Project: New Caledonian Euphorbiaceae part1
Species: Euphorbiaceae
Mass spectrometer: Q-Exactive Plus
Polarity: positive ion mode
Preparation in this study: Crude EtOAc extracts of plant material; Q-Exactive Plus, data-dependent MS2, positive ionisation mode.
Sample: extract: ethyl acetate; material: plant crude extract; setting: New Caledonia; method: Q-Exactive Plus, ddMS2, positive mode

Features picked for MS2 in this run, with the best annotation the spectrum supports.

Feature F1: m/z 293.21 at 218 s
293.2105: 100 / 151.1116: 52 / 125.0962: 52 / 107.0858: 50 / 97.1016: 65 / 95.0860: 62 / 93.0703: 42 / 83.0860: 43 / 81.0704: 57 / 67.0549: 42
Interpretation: C18H30O4, seen as [M+H-H2O]+: FA 18:3;O2. Compound class: fatty acid.
Peaks:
  67.0549 C5H7+
  81.0704 C6H9+
  83.0860 C6H11+
  93.0703 C7H9+
  95.0860 C7H11+ loss of C11H18O3
  97.1016 C7H13+ loss of C11H16O3
  107.0858 C8H11+ loss of C10H18O3
  125.0962 C8H13O+ loss of C10H16O2
  151.1116 C10H15O+ loss of C8H14O2
  293.2105 C18H29O3+ precursor

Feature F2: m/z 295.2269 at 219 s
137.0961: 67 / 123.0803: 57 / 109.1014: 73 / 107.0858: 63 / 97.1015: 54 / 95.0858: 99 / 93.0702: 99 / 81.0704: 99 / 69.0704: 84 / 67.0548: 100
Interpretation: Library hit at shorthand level: FA 18:3;O | C18H30O3 | [M+H]+.
Peaks:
  67.0548 C5H7+
  69.0704 C5H9+
  81.0704 C6H9+
  93.0702 C7H9+
  95.0858 C7H11+
  97.1015 C7H13+ loss of C11H18O3
  107.0858 C8H11+ loss of C10H20O3
  109.1014 C8H13+ loss of C10H18O3
  123.0803 C8H11O+ loss of C10H20O2
  137.0961 C9H13O+ loss of C9H18O2

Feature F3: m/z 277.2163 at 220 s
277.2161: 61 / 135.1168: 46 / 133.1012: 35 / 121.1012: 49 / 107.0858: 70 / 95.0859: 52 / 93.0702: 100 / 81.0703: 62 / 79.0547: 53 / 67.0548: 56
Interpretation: C18H28O2, seen as [M+H]+: FA 18:4.
Peaks:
  67.0548 C5H7+
  79.0547 C6H7+ loss of C12H22O2
  81.0703 C6H9+ loss of C12H20O2
  93.0702 C7H9+ loss of C11H20O2
  95.0859 C7H11+ loss of C11H18O2
  107.0858 C8H11+ loss of C10H18O2
  277.2161 C18H29O2+ precursor

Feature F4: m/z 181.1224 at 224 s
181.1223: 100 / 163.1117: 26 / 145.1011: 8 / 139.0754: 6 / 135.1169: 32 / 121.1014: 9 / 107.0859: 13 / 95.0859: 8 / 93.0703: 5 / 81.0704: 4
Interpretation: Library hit: Dihydroactinidiolide; C11H16O2; [M+H]+; CC1(C)CCCC2(C)OC(=O)C=C12.
Peaks:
  81.0704 C6H9+ loss of C5H8O2
  93.0703 C7H9+ loss of C4H8O2
  95.0859 C7H11+ loss of C4H6O2
  107.0859 C8H11+ loss of C3H6O2
  139.0754 C8H11O2+ loss of C3H6
  163.1117 C11H15O+ loss of H2O
  181.1223 C11H17O2+ precursor

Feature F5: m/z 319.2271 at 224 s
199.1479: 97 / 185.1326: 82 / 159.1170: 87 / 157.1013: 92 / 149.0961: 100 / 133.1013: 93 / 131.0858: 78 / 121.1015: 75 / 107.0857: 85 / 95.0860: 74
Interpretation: Best formula C20H30O3 as [M+H]+; not identified further.
Peaks:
  95.0860 C7H11+
  107.0857 C8H11+
  131.0858 C10H11+ loss of C10H20O3
  149.0961 C10H13O+ loss of C10H18O2
  157.1013 C12H13+ loss of C8H18O3
  185.1326 C14H17+ loss of C6H14O3
  199.1479 C15H19+ loss of C5H12O3

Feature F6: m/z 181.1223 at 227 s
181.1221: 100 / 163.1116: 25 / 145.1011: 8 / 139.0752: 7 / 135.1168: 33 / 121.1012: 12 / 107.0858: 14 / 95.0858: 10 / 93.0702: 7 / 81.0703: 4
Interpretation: Level 2: Dihydroactinidiolide | C11H16O2 | [M+H]+ | CC1(C)CCCC2(C)OC(=O)C=C12. Compound class: Organoheterocyclic compounds > Benzofurans.
Peaks:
  81.0703 C6H9+ loss of C5H8O2
  93.0702 C7H9+ loss of C4H8O2
  95.0858 C7H11+ loss of C4H6O2
  107.0858 C8H11+ loss of C3H6O2
  139.0752 C8H11O2+ loss of C3H6
  163.1116 C11H15O+ loss of H2O
  181.1221 C11H17O2+ precursor

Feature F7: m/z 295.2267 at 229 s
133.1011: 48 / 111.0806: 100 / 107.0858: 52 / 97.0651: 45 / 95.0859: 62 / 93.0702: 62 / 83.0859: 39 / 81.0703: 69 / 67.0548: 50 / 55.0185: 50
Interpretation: Level 4: C18H30O3 | [M+H]+.
Peaks:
  55.0185 C3H3O+
  67.0548 C5H7+
  81.0703 C6H9+
  83.0859 C6H11+
  93.0702 C7H9+
  95.0859 C7H11+
  97.0651 C6H9O+ loss of C12H22O2
  107.0858 C8H11+ loss of C10H20O3
  111.0806 C7H11O+ loss of C11H20O2

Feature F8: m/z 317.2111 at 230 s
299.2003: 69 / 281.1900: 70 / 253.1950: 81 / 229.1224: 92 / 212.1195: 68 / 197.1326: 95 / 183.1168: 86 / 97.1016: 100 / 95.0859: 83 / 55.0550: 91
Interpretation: No confident match or formula.

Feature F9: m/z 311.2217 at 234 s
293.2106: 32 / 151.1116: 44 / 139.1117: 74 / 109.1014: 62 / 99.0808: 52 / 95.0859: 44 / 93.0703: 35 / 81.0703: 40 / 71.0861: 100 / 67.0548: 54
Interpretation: Formula only (level 4): ion C18H31O4+; adduct uncertain.
Peaks:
  67.0548 C5H7+
  71.0861 C5H11+
  81.0703 C6H9+
  93.0703 C7H9+
  95.0859 C7H11+
  99.0808 C6H11O+
  109.1014 C8H13+
  139.1117 C9H15O+ loss of C9H16O3
  151.1116 C10H15O+ loss of C8H16O3
  293.2106 C18H29O3+ loss of H2O

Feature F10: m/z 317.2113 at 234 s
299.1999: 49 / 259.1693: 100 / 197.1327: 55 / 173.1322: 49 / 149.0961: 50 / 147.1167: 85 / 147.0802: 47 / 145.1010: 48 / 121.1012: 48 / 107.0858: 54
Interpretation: Formula only (level 4): C20H28O3, [M+H]+.
Peaks:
  107.0858 C8H11+
  147.0802 C10H11O+ loss of C10H18O2
  149.0961 C10H13O+ loss of C10H16O2
  173.1322 C13H17+ loss of C7H12O3
  197.1327 C15H17+ loss of C5H12O3
  259.1693 C17H23O2+ loss of C3H6O
  299.1999 C20H27O2+ loss of H2O

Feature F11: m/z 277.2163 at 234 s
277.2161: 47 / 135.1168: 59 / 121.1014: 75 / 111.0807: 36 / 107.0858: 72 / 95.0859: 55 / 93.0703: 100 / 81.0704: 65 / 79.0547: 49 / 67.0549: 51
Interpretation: Lipid FA 18:4 (C18H28O2, [M+H]+), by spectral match. Double-bond position and branching are not determined.
Peaks:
  67.0549 C5H7+
  79.0547 C6H7+ loss of C12H22O2
  81.0704 C6H9+ loss of C12H20O2
  93.0703 C7H9+ loss of C11H20O2
  95.0859 C7H11+ loss of C11H18O2
  107.0858 C8H11+ loss of C10H18O2
  111.0807 C7H11O+ loss of C11H18O
  277.2161 C18H29O2+ precursor

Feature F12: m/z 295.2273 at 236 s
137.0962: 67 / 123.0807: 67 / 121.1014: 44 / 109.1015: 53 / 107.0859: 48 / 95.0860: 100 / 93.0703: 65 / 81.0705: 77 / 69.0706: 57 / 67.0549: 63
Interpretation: [M+H]+ of FA 18:3;O, C18H30O3; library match, given at the level the spectrum supports.
Peaks:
  67.0549 C5H7+
  69.0706 C5H9+
  81.0705 C6H9+
  93.0703 C7H9+
  95.0860 C7H11+
  107.0859 C8H11+ loss of C10H20O3
  109.1015 C8H13+ loss of C10H18O3
  123.0807 C8H11O+ loss of C10H20O2
  137.0962 C9H13O+ loss of C9H18O2

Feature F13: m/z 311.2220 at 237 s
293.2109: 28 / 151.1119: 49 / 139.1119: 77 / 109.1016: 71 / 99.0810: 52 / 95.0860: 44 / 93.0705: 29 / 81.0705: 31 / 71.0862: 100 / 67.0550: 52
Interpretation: Level 3: C18H30O4 | [M+H]+ | Sterebin A or isomer | CC(=O)C=CC1C(C)(O)C(O)C(O)C2C(C)(C)CCCC21C. Class: Lipids and lipid-like molecules / Prenol lipids.
Peaks:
  67.0550 C5H7+
  71.0862 C5H11+
  81.0705 C6H9+
  93.0705 C7H9+
  95.0860 C7H11+
  99.0810 C6H11O+
  109.1016 C8H13+
  151.1119 C10H15O+ loss of C8H16O3

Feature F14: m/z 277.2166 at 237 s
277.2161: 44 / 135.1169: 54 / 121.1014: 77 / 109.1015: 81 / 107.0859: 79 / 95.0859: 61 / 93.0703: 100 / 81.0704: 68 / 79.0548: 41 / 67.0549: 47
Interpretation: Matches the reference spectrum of FA 18:4: C18H28O2, ion [M+H]+. Class: fatty acid.
Peaks:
  67.0549 C5H7+
  79.0548 C6H7+ loss of C12H22O2
  81.0704 C6H9+ loss of C12H20O2
  93.0703 C7H9+ loss of C11H20O2
  95.0859 C7H11+ loss of C11H18O2
  107.0859 C8H11+ loss of C10H18O2
  109.1015 C8H13+ loss of C10H16O2
  277.2161 C18H29O2+ precursor

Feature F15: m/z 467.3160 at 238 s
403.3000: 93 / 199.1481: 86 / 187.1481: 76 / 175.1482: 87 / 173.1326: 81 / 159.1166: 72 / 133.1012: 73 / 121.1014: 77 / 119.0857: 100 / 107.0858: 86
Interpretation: Unknown.

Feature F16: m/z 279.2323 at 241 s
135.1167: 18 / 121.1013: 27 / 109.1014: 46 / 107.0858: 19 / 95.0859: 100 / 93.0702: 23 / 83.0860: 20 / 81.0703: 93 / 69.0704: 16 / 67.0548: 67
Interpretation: FA 18:2;O, C18H32O3, [M+H-H2O]+ (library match). Belongs to fatty acid.
Peaks:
  67.0548 C5H7+
  69.0704 C5H9+
  81.0703 C6H9+ loss of C12H22O2
  83.0860 C6H11+ loss of C12H20O2
  93.0702 C7H9+ loss of C11H22O2
  95.0859 C7H11+ loss of C11H20O2
  107.0858 C8H11+ loss of C10H20O2
  109.1014 C8H13+ loss of C10H18O2

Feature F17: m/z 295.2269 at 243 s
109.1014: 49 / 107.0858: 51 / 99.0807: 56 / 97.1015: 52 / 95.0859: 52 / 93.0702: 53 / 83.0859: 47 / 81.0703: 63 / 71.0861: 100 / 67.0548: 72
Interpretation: FA 18:3;O, C18H30O3, [M+H]+ (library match).
Peaks:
  67.0548 C5H7+
  71.0861 C5H11+
  81.0703 C6H9+
  83.0859 C6H11+
  93.0702 C7H9+
  95.0859 C7H11+
  97.1015 C7H13+ loss of C11H18O3
  99.0807 C6H11O+ loss of C12H20O2
  107.0858 C8H11+ loss of C10H20O3
  109.1014 C8H13+ loss of C10H18O3

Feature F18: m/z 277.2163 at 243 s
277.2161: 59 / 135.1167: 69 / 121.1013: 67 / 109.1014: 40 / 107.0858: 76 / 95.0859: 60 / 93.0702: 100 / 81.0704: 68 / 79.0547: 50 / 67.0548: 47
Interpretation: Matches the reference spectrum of FA 18:4: C18H28O2, ion [M+H]+. Compound class: fatty acid.
Peaks:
  67.0548 C5H7+
  79.0547 C6H7+ loss of C12H22O2
  81.0704 C6H9+ loss of C12H20O2
  93.0702 C7H9+ loss of C11H20O2
  95.0859 C7H11+ loss of C11H18O2
  107.0858 C8H11+ loss of C10H18O2
  109.1014 C8H13+ loss of C10H16O2
  277.2161 C18H29O2+ precursor

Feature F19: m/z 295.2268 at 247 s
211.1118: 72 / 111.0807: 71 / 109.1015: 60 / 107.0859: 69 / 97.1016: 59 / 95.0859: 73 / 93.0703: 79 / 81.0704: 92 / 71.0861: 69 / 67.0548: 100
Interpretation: C18H30O3, [M+H]+: FA 18:3;O or an isomer (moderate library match). Belongs to fatty acid.
Peaks:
  67.0548 C5H7+
  71.0861 C5H11+
  81.0704 C6H9+
  93.0703 C7H9+
  95.0859 C7H11+
  97.1016 C7H13+ loss of C11H18O3
  107.0859 C8H11+ loss of C10H20O3
  109.1015 C8H13+ loss of C10H18O3

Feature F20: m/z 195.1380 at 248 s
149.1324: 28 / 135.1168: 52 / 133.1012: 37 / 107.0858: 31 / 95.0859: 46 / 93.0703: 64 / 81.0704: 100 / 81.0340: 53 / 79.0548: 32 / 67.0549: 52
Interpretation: Unassigned.

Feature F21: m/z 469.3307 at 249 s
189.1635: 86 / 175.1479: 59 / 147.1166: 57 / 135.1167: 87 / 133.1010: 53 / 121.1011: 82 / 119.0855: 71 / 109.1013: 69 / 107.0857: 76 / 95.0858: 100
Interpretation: Level 3: C30H44O4 | [M+H]+ | CC1(C(=O)O)CCC2(C)CCC3(C)C(=C2C1)CC(=O)C1C2(C)CCC(=O)C(C)(C)C2CCC13C or isomer.
Peaks:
  95.0858 C7H11+
  107.0857 C8H11+
  109.1013 C8H13+
  119.0855 C9H11+
  175.1479 C13H19+
  189.1635 C14H21+

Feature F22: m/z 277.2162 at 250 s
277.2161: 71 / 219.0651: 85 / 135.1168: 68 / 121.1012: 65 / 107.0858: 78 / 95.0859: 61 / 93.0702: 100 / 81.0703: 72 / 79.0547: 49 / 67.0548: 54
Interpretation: C18H28O2, seen as [M+H]+: FA 18:4.
Peaks:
  67.0548 C5H7+
  79.0547 C6H7+ loss of C12H22O2
  81.0703 C6H9+ loss of C12H20O2
  93.0702 C7H9+ loss of C11H20O2
  95.0859 C7H11+ loss of C11H18O2
  107.0858 C8H11+ loss of C10H18O2
  277.2161 C18H29O2+ precursor

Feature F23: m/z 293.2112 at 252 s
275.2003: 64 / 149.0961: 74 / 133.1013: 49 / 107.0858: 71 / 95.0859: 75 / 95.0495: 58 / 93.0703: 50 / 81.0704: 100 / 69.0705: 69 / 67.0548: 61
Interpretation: [M+H-H2O]+ of FA 18:3;O2, C18H30O4; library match, given at the level the spectrum supports. Belongs to fatty acid.
Peaks:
  67.0548 C5H7+
  69.0705 C5H9+
  81.0704 C6H9+
  93.0703 C7H9+
  95.0495 C6H7O+ loss of C12H22O2
  95.0859 C7H11+ loss of C11H18O3
  107.0858 C8H11+ loss of C10H18O3
  149.0961 C10H13O+ loss of C8H16O2
  275.2003 C18H27O2+ loss of H2O

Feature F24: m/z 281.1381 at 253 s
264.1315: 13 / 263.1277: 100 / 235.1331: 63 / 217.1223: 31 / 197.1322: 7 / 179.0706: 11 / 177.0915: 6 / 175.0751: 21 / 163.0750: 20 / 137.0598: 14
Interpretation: Unassigned.

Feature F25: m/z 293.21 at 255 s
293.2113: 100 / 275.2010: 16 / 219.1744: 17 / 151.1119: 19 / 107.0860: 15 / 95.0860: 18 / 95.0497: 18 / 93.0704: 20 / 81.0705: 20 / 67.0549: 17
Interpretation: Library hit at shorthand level: FA 18:3;O2 | C18H30O4 | [M+H-H2O]+. Class: fatty acid.
Peaks:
  67.0549 C5H7+
  81.0705 C6H9+
  93.0704 C7H9+
  95.0497 C6H7O+ loss of C12H22O2
  95.0860 C7H11+ loss of C11H18O3
  107.0860 C8H11+ loss of C10H18O3
  151.1119 C10H15O+ loss of C8H14O2
  275.2010 C18H27O2+ loss of H2O
  293.2113 C18H29O3+ precursor

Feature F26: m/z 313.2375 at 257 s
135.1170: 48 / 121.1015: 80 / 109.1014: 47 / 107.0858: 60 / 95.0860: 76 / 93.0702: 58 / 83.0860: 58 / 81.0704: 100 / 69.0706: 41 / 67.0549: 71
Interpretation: Tentative: FA 18:2;O2 (C18H32O4, [M+H]+).
Peaks:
  67.0549 C5H7+
  69.0706 C5H9+
  81.0704 C6H9+
  83.0860 C6H11+
  93.0702 C7H9+
  95.0860 C7H11+
  107.0858 C8H11+
  109.1014 C8H13+

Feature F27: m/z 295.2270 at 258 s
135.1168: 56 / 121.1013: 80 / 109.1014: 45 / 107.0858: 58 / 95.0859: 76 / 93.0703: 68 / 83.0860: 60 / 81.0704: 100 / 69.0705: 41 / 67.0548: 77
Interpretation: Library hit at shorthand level: FA 18:3;O | C18H30O3 | [M+H]+. Only the carbons, unsaturation and extra oxygens of the chain are known. Compound class: fatty acid.
Peaks:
  67.0548 C5H7+
  69.0705 C5H9+
  81.0704 C6H9+
  83.0860 C6H11+
  93.0703 C7H9+
  95.0859 C7H11+
  107.0858 C8H11+ loss of C10H20O3
  109.1014 C8H13+ loss of C10H18O3

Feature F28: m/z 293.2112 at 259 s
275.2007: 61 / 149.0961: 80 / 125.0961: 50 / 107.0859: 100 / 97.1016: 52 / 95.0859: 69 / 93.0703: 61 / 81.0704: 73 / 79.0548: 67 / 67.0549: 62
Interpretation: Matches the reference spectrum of FA 18:3;O2: C18H30O4, ion [M+H-H2O]+. Only the carbons, unsaturation and extra oxygens of the chain are known.
Peaks:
  67.0549 C5H7+
  79.0548 C6H7+
  81.0704 C6H9+
  93.0703 C7H9+
  95.0859 C7H11+ loss of C11H18O3
  97.1016 C7H13+ loss of C11H16O3
  107.0859 C8H11+ loss of C10H18O3
  125.0961 C8H13O+ loss of C10H16O2
  149.0961 C10H13O+ loss of C8H16O2
  275.2007 C18H27O2+ loss of H2O

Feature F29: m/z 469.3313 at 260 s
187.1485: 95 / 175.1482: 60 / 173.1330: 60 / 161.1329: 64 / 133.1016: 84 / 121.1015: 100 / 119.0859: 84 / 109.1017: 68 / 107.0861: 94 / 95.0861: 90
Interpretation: C30H44O4, [M+H]+: CC1(C(=O)O)CCC2(C)CCC3(C)C(=C2C1)CC(=O)C1C2(C)CCC(=O)C(C)(C)C2CCC13C or an isomer (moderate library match).
Peaks:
  95.0861 C7H11+
  107.0861 C8H11+
  109.1017 C8H13+
  119.0859 C9H11+
  161.1329 C12H17+
  173.1330 C13H17+
  175.1482 C13H19+
  187.1485 C14H19+

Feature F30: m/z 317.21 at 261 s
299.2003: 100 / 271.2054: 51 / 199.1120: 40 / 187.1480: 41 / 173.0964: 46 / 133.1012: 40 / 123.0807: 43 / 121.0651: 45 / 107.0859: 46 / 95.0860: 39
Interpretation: Formula C20H28O3, ion [M+H]+. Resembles 3,8,12,16-tetramethyl-7,18-dioxatricyclo[13.3.0.06,8]octadeca-2,11,15-trien-17-one (CC1=CCCC2(C)OC2CCC(C)=CC2OC(=O)C(C)=C2CC1) but not peak for peak; possibly an isomer.
Peaks:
  95.0860 C7H11+
  107.0859 C8H11+
  173.0964 C12H13O+ loss of C8H16O2
  271.2054 C19H27O+ loss of CH2O2
  299.2003 C20H27O2+ loss of H2O

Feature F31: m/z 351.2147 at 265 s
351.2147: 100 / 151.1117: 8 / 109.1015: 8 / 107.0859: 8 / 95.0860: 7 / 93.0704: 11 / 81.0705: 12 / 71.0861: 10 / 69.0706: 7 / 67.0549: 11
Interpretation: Level 3: C20H30O5 | [M+H]+ | C=C1CCC2C(C)(CO)C(O)CCC2(C)C1CC(O)C1=CCOC1=O or isomer Ambiguous: CC1C2=CC(=O)OC2(O)CC2C1C(O)CC1C(C)(CO)CCCC21C fits too. Compound class: Lipids and lipid-like molecules > Prenol lipids.
Peaks:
  67.0549 C5H7+
  69.0706 C5H9+
  71.0861 C5H11+
  81.0705 C6H9+
  93.0704 C7H9+
  95.0860 C7H11+
  107.0859 C8H11+
  109.1015 C8H13+
  351.2147 C20H31O5+ precursor

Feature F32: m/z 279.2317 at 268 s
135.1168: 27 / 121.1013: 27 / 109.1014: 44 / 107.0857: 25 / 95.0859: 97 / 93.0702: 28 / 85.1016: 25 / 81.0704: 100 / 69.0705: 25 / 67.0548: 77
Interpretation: [M+H-H2O]+ of FA 18:2;O, C18H32O3; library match, given at the level the spectrum supports.
Peaks:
  67.0548 C5H7+
  69.0705 C5H9+
  81.0704 C6H9+ loss of C12H22O2
  85.1016 C6H13+ loss of C12H18O2
  93.0702 C7H9+ loss of C11H22O2
  95.0859 C7H11+ loss of C11H20O2
  107.0857 C8H11+ loss of C10H20O2
  109.1014 C8H13+ loss of C10H18O2

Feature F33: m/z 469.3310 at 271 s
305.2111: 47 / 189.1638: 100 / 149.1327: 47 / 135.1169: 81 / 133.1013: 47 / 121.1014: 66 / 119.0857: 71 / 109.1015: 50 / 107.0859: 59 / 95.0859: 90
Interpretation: [M+H]+ of C30H44O4; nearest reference CC1(C(=O)O)CCC2(C)CCC3(C)C(=C2C1)CC(=O)C1C2(C)CCC(=O)C(C)(C)C2CCC13C, or a close isomer.
Peaks:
  95.0859 C7H11+
  107.0859 C8H11+
  109.1015 C8H13+
  119.0857 C9H11+
  149.1327 C11H17+
  189.1638 C14H21+

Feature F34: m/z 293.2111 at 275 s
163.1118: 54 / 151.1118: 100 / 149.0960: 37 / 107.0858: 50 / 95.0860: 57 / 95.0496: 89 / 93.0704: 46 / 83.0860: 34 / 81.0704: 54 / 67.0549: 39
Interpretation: Precursor ion composition C18H29O3+; no structure assigned.
Peaks:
  67.0549 C5H7+
  81.0704 C6H9+
  83.0860 C6H11+
  93.0704 C7H9+
  95.0496 C6H7O+ loss of C12H22O2
  95.0860 C7H11+ loss of C11H18O3
  107.0858 C8H11+ loss of C10H18O3
  149.0960 C10H13O+ loss of C8H16O2
  151.1118 C10H15O+ loss of C8H14O2
  163.1118 C11H15O+ loss of C7H14O2

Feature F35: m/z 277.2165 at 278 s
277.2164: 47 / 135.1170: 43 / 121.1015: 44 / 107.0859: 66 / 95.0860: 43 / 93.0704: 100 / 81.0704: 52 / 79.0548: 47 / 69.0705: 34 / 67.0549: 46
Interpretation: [M+H]+ of FA 18:4, C18H28O2; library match, given at the level the spectrum supports. The chain is known only by its carbons and double bonds. Belongs to fatty acid.
Peaks:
  67.0549 C5H7+
  69.0705 C5H9+
  79.0548 C6H7+ loss of C12H22O2
  81.0704 C6H9+ loss of C12H20O2
  93.0704 C7H9+ loss of C11H20O2
  95.0860 C7H11+ loss of C11H18O2
  107.0859 C8H11+ loss of C10H18O2
  277.2164 C18H29O2+ precursor

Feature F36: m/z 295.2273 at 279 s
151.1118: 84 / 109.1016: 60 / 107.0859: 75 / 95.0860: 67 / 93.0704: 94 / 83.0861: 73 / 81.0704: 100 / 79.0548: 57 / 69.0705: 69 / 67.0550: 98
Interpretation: FA 18:3;O, C18H30O3, [M+H]+ (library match).
Peaks:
  67.0550 C5H7+
  69.0705 C5H9+
  79.0548 C6H7+
  81.0704 C6H9+
  83.0861 C6H11+
  93.0704 C7H9+
  95.0860 C7H11+
  107.0859 C8H11+ loss of C10H20O3
  109.1016 C8H13+ loss of C10H18O3
  151.1118 C10H15O+ loss of C8H16O2

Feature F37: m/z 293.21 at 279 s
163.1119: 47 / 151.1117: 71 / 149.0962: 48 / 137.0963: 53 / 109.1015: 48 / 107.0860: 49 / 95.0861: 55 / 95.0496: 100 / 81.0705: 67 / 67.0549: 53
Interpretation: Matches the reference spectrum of FA 18:3;O2: C18H30O4, ion [M+H-H2O]+.
Peaks:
  67.0549 C5H7+
  81.0705 C6H9+
  95.0496 C6H7O+ loss of C12H22O2
  95.0861 C7H11+ loss of C11H18O3
  107.0860 C8H11+ loss of C10H18O3
  109.1015 C8H13+ loss of C10H16O3
  137.0963 C9H13O+ loss of C9H16O2
  149.0962 C10H13O+ loss of C8H16O2
  163.1119 C11H15O+ loss of C7H14O2

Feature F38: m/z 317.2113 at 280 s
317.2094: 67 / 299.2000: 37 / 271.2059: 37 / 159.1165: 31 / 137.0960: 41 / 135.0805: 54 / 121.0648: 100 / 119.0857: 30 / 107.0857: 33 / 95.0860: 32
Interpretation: Formula C20H28O3, ion [M+H]+. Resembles 7-ethenyl-1,4a,7-trimethyl-6-oxo-2,3,4,8,8a,9,10,10a-octahydrophenanthrene-1-carboxylic acid (O=C1C=C2C(CCC3C(C)(C(=O)O)CCCC23C)CC1(C)C=C) but not peak for peak; possibly an isomer. Class: Lipids and lipid-like molecules > Prenol lipids.
Peaks:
  95.0860 C7H11+
  107.0857 C8H11+
  119.0857 C9H11+ loss of C11H18O3
  121.0648 C8H9O+ loss of C12H20O2
  135.0805 C9H11O+ loss of C11H18O2
  137.0960 C9H13O+ loss of C11H16O2
  271.2059 C19H27O+ loss of CH2O2
  317.2094 C20H29O3+ precursor
